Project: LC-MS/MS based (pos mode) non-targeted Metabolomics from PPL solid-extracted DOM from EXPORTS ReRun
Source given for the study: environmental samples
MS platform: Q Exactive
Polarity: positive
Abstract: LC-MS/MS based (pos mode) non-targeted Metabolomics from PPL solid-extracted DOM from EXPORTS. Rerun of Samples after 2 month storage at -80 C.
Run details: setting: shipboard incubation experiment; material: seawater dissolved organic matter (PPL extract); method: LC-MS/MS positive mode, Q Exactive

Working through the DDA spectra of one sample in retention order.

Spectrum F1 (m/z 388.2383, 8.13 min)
mz 388.2380 height 100 label C25H30N3O+ (precursor), mz 372.2091 height 2 label C24H26N3O+ (CH4 lost), mz 370.2266 height 3, mz 358.2277 height 32 label C24H28N3+ (CH2O lost), mz 356.2134 height 1 label C24H26N3+ (CH4O lost), mz 303.3238 height 1, mz 237.1392 height 1, mz 204.7920 height 1, mz 194.2502 height 1, mz 97.0569 height 1, mz 74.0970 height 12 label C4H12N+
Annotation: C25H30N3O+ fits the precursor and fragments; [M+H]+ of C25H29N3O. Structure not assigned.

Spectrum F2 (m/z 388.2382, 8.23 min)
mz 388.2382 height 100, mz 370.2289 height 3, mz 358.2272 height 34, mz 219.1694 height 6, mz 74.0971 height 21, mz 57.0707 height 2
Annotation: Not annotated.

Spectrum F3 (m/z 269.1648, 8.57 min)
mz 269.1646 height 72 label C17H21N2O+ (precursor), mz 241.1326 height 7, mz 240.1257 height 51 label C15H16N2O+•, mz 239.1180 height 6 label C15H15N2O+ (C2H6 lost), mz 225.1019 height 32 label C14H13N2O+ (C3H8 lost), mz 224.1060 height 4, mz 223.1481 height 6, mz 223.1191 height 2, mz 209.1324 height 3, mz 197.0974 height 2, mz 196.0751 height 3, mz 185.0971 height 4, mz 148.0757 height 100 label C9H10NO+, mz 137.9986 height 3, mz 120.0446 height 7 label C7H6NO+, mz 81.0709 height 3, mz 57.0706 height 5 label C4H9+
Annotation: Likely formula C17H20N2O ([M+H]+, ion C17H21N2O+). (p = 0.94)

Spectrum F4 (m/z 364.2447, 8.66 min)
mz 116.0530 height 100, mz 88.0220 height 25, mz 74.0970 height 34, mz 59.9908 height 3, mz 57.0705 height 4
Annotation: Unassigned.

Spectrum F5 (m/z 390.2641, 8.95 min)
mz 358.7221 height 4, mz 345.2893 height 4, mz 316.2852 height 4, mz 204.1583 height 9, mz 160.1327 height 6 label C8H18NO2+, mz 130.0864 height 9 label C6H12NO2+, mz 114.0927 height 5, mz 112.0757 height 5 label C6H10NO+, mz 88.0763 height 20 label C4H10NO+, mz 86.0604 height 7 label C4H8NO+, mz 74.0970 height 100 label C4H12N+, mz 70.0657 height 6 label C4H8N+, mz 57.0706 height 13 label C4H9+
Annotation: The ion is C23H36NO4+. (p = 0.97)

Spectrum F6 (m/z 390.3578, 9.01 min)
mz 390.3575 height 100 label C22H48NO4+ (precursor), mz 372.3476 height 3 label C22H46NO3+ (H2O lost), mz 316.2843 height 8, mz 298.2732 height 1, mz 272.2585 height 1 label C16H34NO2+, mz 219.9532 height 1, mz 204.1594 height 12 label C10H22NO3+, mz 186.1488 height 4 label C10H20NO2+, mz 160.1333 height 3 label C8H18NO2+, mz 130.0864 height 10 label C6H12NO2+, mz 114.0918 height 3 label C6H12NO+, mz 112.0758 height 4 label C6H10NO+, mz 88.0762 height 20 label C4H10NO+, mz 86.0605 height 12 label C4H8NO+, mz 85.1015 height 1 label C6H13+, mz 75.1001 height 1, mz 75.0444 height 1 label C3H7O2+, mz 74.0970 height 13 label C4H12N+, mz 71.0861 height 3 label C5H11+, mz 70.0657 height 9 label C4H8N+, mz 58.0658 height 2 label C3H8N+, mz 57.0706 height 6 label C4H9+
Annotation: The ion is C22H48NO4+. (p = 0.99)

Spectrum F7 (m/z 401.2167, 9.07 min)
mz 255.1591 height 4, mz 201.1120 height 73 label C10H17O4+, mz 183.1016 height 31 label C10H15O3+, mz 147.0652 height 41 label C6H11O4+, mz 129.0547 height 100 label C6H9O3+, mz 111.0443 height 88 label C6H7O2+, mz 101.0601 height 56 label C5H9O2+, mz 83.0496 height 14 label C5H7O+, mz 74.0971 height 7, mz 73.0654 height 4 label C4H9O+, mz 55.0549 height 51 label C4H7+
Annotation: The ion is C20H33O8+. (p = 1.00)

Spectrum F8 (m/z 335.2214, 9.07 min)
mz 271.2053 height 10, mz 201.1638 height 100 label C15H21+, mz 199.1482 height 9 label C15H19+, mz 173.1325 height 7 label C13H17+, mz 171.0801 height 10 label C12H11O+, mz 167.1065 height 7 label C10H15O2+, mz 159.1170 height 8 label C12H15+, mz 145.1009 height 18 label C11H13+, mz 143.0856 height 7 label C11H11+, mz 133.1013 height 7 label C10H13+, mz 131.0857 height 10 label C10H11+, mz 121.1014 height 10 label C9H13+, mz 119.0857 height 19 label C9H11+, mz 109.1013 height 29 label C8H13+, mz 107.0857 height 7 label C8H11+, mz 105.0703 height 13 label C8H9+, mz 95.0859 height 13 label C7H11+, mz 93.0703 height 19 label C7H9+, mz 91.0549 height 9 label C7H7+, mz 89.0602 height 62, mz 81.0705 height 9 label C6H9+, mz 71.0497 height 22 label C4H7O+
Annotation: Likely formula C20H30O4 ([M+H]+, ion C20H31O4+). (p = 0.94).
Candidates for C20H30O4 [M+H]+, with the chance of each: CC(C)C1(O)C=C2C(=O)CC3C(C)(C(=O)O)CCCC3(C)C2CC1 (0.08); CC1(C(=O)O)CCCC2(C)C3CC4OC(C)(C)C4(O)C=C3CCC12 (0.04); not listed (0.88)

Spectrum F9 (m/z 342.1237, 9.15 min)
mz 342.1232 height 37 label C21H16N3O2+ (precursor), mz 324.1132 height 63 label C21H14N3O+ (H2O lost), mz 267.0762 height 42, mz 243.9015 height 3, mz 239.0815 height 100 label C14H11N2O2+, mz 221.0710 height 82 label C14H9N2O+, mz 221.0476 height 5, mz 220.0347 height 13, mz 193.0756 height 13 label C13H9N2+, mz 116.0526 height 3, mz 74.0970 height 9, mz 57.0705 height 3, mz 51.9051 height 3
Annotation: Likely formula C21H15N3O2 ([M+H]+, ion C21H16N3O2+). (p = 0.99).
Candidates for C21H15N3O2 [M+H]+, with the chance of each: 4-oxo-N,1-diphenylcinnoline-3-carboxamide, O=C(Nc1ccccc1)c1nn(-c2ccccc2)c2ccccc2c1=O (0.21); O=C(Nc1ccccc1)c1nc2ccccc2n(-c2ccccc2)c1=O (in silico) (0.10); not listed (0.69)

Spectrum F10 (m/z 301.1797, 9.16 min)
mz 301.1795 height 100 label C19H25O3+ (precursor), mz 283.1680 height 10, mz 255.1737 height 62, mz 255.1429 height 10, mz 211.1481 height 8 label C16H19+ (C3H6O3 lost), mz 199.1121 height 13 label C14H15O+, mz 185.1325 height 8 label C14H17+, mz 185.0965 height 14 label C13H13O+, mz 173.0968 height 10 label C12H13O+, mz 171.1164 height 8 label C13H15+, mz 157.1006 height 11 label C12H13+, mz 149.9406 height 11, mz 147.0808 height 15 label C10H11O+, mz 143.0856 height 20 label C11H11+, mz 133.0647 height 19 label C9H9O+, mz 131.0857 height 81 label C10H11+, mz 117.0702 height 11 label C9H9+, mz 109.1015 height 68 label C8H13+, mz 107.0856 height 8 label C8H11+, mz 95.0860 height 21 label C7H11+, mz 81.0704 height 8 label C6H9+, mz 67.0549 height 10 label C5H7+
Annotation: Likely formula C19H24O3 ([M+H]+, ion C19H25O3+). (p = 0.94).
Candidates for C19H24O3 [M+H]+, with the chance of each: Angustanoic acid G, CC(=O)c1ccc2c(c1)CCC1C(C)(C(=O)O)CCCC21C (0.49); not listed (0.51)

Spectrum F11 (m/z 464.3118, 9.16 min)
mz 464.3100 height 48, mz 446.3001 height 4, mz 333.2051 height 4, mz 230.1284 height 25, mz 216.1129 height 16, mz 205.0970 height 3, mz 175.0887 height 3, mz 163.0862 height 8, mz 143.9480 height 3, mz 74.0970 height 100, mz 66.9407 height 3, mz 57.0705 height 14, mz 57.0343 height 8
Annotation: No annotation.

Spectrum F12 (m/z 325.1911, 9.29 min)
mz 325.1902 height 100 label C20H25N2O2+ (precursor), mz 317.8573 height 3, mz 307.1920 height 4, mz 296.1513 height 9, mz 281.1279 height 10, mz 237.1119 height 12, mz 209.1165 height 20, mz 209.0963 height 4 label C15H13O+, mz 195.1163 height 6, mz 176.1067 height 27 label C11H14NO+, mz 176.0706 height 43 label C10H10NO2+, mz 151.0738 height 3, mz 148.0760 height 3 label C9H10NO+, mz 121.0286 height 62 label C7H5O2+, mz 107.0856 height 5 label C8H11+, mz 93.0702 height 3 label C7H9+, mz 69.0706 height 3 label C5H9+, mz 57.0704 height 12 label C4H9+
Annotation: The ion is C20H25N2O2+. (p = 0.99)
